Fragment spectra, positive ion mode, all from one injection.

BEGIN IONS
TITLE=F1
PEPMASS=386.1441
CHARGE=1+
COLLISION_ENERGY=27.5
60.0452 100 C2H6NO+
69.0341 19 C4H5O+
73.0290 9 C3H5O2+
84.0447 12 C4H6NO+
85.0291 31 C4H5O2+
91.0546 19 C7H7+
97.0288 15 C5H5O2+
102.0554 20 C4H8NO2+
105.0701 8 C8H9+
107.0495 88 C7H7O+
119.0493 37 C8H7O+
123.0442 12 C7H7O2+
133.0647 13 C9H9O+
135.0441 66 C8H7O2+
137.0594 8 C8H9O2+
139.0394 11 C7H7O3+
145.0647 60 C10H9O+
146.0599 15 C9H8NO+
147.0440 45 C9H7O2+
148.0753 12 C9H10NO+
149.0835 96 C9H11NO+•
160.0755 24 C10H10NO+
161.0596 17 C10H9O2+
162.0912 50 C10H12NO+
163.0389 20 C9H7O3+
165.0545 12 C9H9O3+
167.0704 49 C9H11O3+
181.0497 34 C9H9O4+
188.0710 41 C11H10NO2+
189.0543 10 C11H9O3+
206.0809 79 C11H12NO3+
207.0650 9 C11H11O4+
224.0917 79 C11H14NO4+
324.1442 10 C16H22NO6+
368.1312 19
386.1440 43 precursor
END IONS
Composition C17H24NO9+; not identified further. Confidence 0.97.

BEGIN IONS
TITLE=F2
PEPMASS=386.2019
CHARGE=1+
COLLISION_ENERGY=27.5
55.0186 6 C3H3O+
57.0343 23 C3H5O+
60.0452 23
61.0291 8 C2H5O2+
69.0342 74 C4H5O+
73.0291 8 C3H5O2+
81.0341 6 C5H5O+
84.0452 6
85.0290 100 C4H5O2+
87.0446 43 C4H7O2+
97.0288 60 C5H5O2+
102.0551 6
107.0495 18 C7H7O+
109.0286 8 C6H5O2+
115.0392 60 C5H7O3+
119.0493 10 C8H7O+
123.0442 9 C7H7O2+
127.0393 24 C6H7O3+
133.0495 87 C5H9O4+
135.0440 12 C8H7O2+
139.0385 6 C7H7O3+
145.0496 38 C6H9O4+
145.0645 9 C10H9O+
147.0438 22 C9H7O2+
149.0833 18
150.0762 8 C5H12NO4+
161.0601 5 C10H9O2+
162.0914 8 C10H12NO+
163.0600 18 C6H11O5+
167.0705 64 C9H11O3+
171.0444 5 C11H7O2+
181.0502 6 C9H9O4+
188.0715 7 C11H10NO2+
206.0812 20 C11H12NO3+
224.0921 16
253.1320 6
END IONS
Composition C15H32NO10+; not identified further. Confidence 0.99.

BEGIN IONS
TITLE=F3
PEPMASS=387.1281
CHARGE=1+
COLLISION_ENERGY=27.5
123.0442 5 C7H7O2+
167.0702 100 C9H11O3+
END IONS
Composition C17H23O10+; not identified further. Confidence 0.98.

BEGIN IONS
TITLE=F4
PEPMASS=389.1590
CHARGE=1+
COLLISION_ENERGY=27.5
55.0187 39 C3H3O+
65.0393 10 C5H5+
67.0548 6 C5H7+
79.0547 6 C6H7+
85.0288 5 C4H5O2+
95.0495 9 C6H7O+
103.0545 16 C8H7+
107.0494 8 C7H7O+
110.0365 5
121.0647 5 C8H9O+
123.0439 6 C7H7O2+
125.0596 5 C7H9O2+
129.0700 10 C10H9+
131.0492 23 C9H7O+
137.0596 33 C8H9O2+
145.0645 6 C10H9O+
149.0598 11 C9H9O2+
151.0758 10 C9H11O2+
157.0652 8 C11H9O+
163.0751 9 C10H11O2+
167.0703 25 C9H11O3+
171.0654 7 C8H11O4+
174.0673 6
175.0752 34 C11H11O2+
177.0546 41 C10H9O3+
181.0495 100 C9H9O4+
183.0652 6 C9H11O4+
189.0909 13 C12H13O2+
195.1013 7 C11H15O3+
209.0807 56 C11H13O4+
217.0856 7 C13H13O3+
219.1010 13 C13H15O3+
277.0858 6 C18H13O3+
339.1234 7 C20H19O5+
371.1502 10 C21H23O6+
389.1593 45 precursor
END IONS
Likely formula C21H24O7 ([M+H]+, ion C21H25O7+). Confidence 0.75.
Possible structures for C21H24O7 [M+H]+ (probability): 0.12 Medioresil, COc1cc(C2OCC3C(c4cc(OC)c(O)c(OC)c4)OCC23)ccc1O; 0.11 COc1cc(CC2COCC2C(=O)c2cc(OC)c(O)c(OC)c2)ccc1O (in silico); 0.77 something else

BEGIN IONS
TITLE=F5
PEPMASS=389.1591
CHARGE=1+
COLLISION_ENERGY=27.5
55.0187 38 C3H3O+
65.0394 12 C5H5+
67.0549 5 C5H7+
79.0550 5 C6H7+
82.0418 4
85.0290 8 C4H5O2+
95.0497 5 C6H7O+
103.0546 18 C8H7+
107.0495 8 C7H7O+
110.0365 5
121.0651 5 C8H9O+
122.0363 4
123.0443 6 C7H7O2+
129.0700 8 C10H9+
131.0491 20 C9H7O+
137.0596 34 C8H9O2+
145.0646 5 C10H9O+
149.0599 11 C9H9O2+
157.0647 9 C11H9O+
160.0520 4
163.0751 8 C10H11O2+
167.0702 25 C9H11O3+
171.0653 9 C8H11O4+
175.0753 17 C11H11O2+
177.0546 42 C10H9O3+
181.0495 100 C9H9O4+
189.0910 11 C12H13O2+
209.0808 62 C11H13O4+
217.0862 8 C13H13O3+
277.0857 6 C18H13O3+
339.1235 8 C20H19O5+
371.1508 8
389.1593 42 precursor
END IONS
Likely formula C21H24O7 ([M+H]+, ion C21H25O7+). Confidence 0.75.
Possible structures for C21H24O7 [M+H]+ (probability): 0.12 Medioresil, COc1cc(C2OCC3C(c4cc(OC)c(O)c(OC)c4)OCC23)ccc1O; 0.11 COc1cc(CC2COCC2C(=O)c2cc(OC)c(O)c(OC)c2)ccc1O (in silico); 0.77 something else

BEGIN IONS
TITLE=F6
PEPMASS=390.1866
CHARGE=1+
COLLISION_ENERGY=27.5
84.0450 54 C4H6NO+
86.0606 7 C4H8NO+
86.0970 100 C5H12N+
102.0554 6 C4H8NO2+
114.0552 4 C5H8NO2+
130.0499 16 C5H8NO3+
132.1020 66 C6H14NO2+
142.0498 7 C6H8NO3+
152.1068 5 C9H14NO+
168.0654 5 C8H10NO3+
198.1125 21 C10H16NO3+
244.1179 14 C11H18NO5+
261.1445 48 C11H21N2O5+
390.1866 6 precursor
END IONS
Likely formula C16H27N3O8 ([M+H]+, ion C16H28N3O8+). Confidence 0.99.
Possible structures for C16H27N3O8 [M+H]+ (probability): 0.19 CC(C)CC(NC(=O)CCC(NC(=O)CCC(N)C(=O)O)C(=O)O)C(=O)O (in silico); 0.81 something else

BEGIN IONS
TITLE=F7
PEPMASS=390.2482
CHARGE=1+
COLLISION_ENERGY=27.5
55.0186 15 C3H3O+
67.0549 39 C5H7+
69.0704 18 C5H9+
79.0548 20 C6H7+
81.0704 21 C6H9+
84.0449 19
85.0288 26 C4H5O2+
91.0547 12 C7H7+
93.0703 17 C7H9+
95.0861 46 C7H11+
107.0498 11 C7H7O+
107.0855 20 C8H11+
109.0651 12 C7H9O+
109.1015 100 C8H13+
119.0855 54 C9H11+
121.1012 29 C9H13+
123.0807 17 C8H11O+
132.0524 12
133.1011 35 C10H13+
135.1168 82 C10H15+
137.0596 25 C8H9O2+
137.0959 24 C9H13O+
139.0386 35 C7H7O3+
149.0231 15 C8H5O3+
161.0601 11 C10H9O2+
175.1479 89 C13H19+
176.0794 12
178.0582 12
181.0497 16 C9H9O4+
182.0527 15
189.0906 13 C12H13O2+
193.1586 99 C13H21O+
209.0808 16 C11H13O4+
210.0841 15
211.1698 80 C13H23O2+
372.1521 12
END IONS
Likely formula C19H32O7 ([M+NH4]+, ion C19H36NO7+). Confidence 0.94.

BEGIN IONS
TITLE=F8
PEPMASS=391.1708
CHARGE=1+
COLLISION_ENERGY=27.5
56.0503 8 C3H6N+
84.0449 34 C4H6NO+
86.0606 9 C4H8NO+
86.0969 100 C5H12N+
96.0449 4 C5H6NO+
128.0707 7 C6H10NO2+
130.0499 20 C5H8NO3+
136.0392 67 C7H6NO2+
146.1174 27 C7H16NO2+
149.0232 11 C8H5O3+
152.1068 16 C9H14NO+
154.0497 14 C7H8NO3+
156.0655 6 C7H10NO3+
164.0341 16 C8H6NO3+
182.0446 14 C8H8NO4+
184.1333 21 C10H18NO2+
200.0552 6 C8H10NO5+
210.0394 7 C9H8NO5+
212.1279 45 C11H18NO3+
228.0501 11 C9H10NO6+
331.1497 16 C14H23N2O7+
END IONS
Tentative composition C16H27N2O9+. Confidence 0.55.

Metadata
Organism listed for the study: Morella rubra
Acquired on: Q Exactive
Data set: Reference metabolome of Morella rubra, several tissues, redundant spectra removed
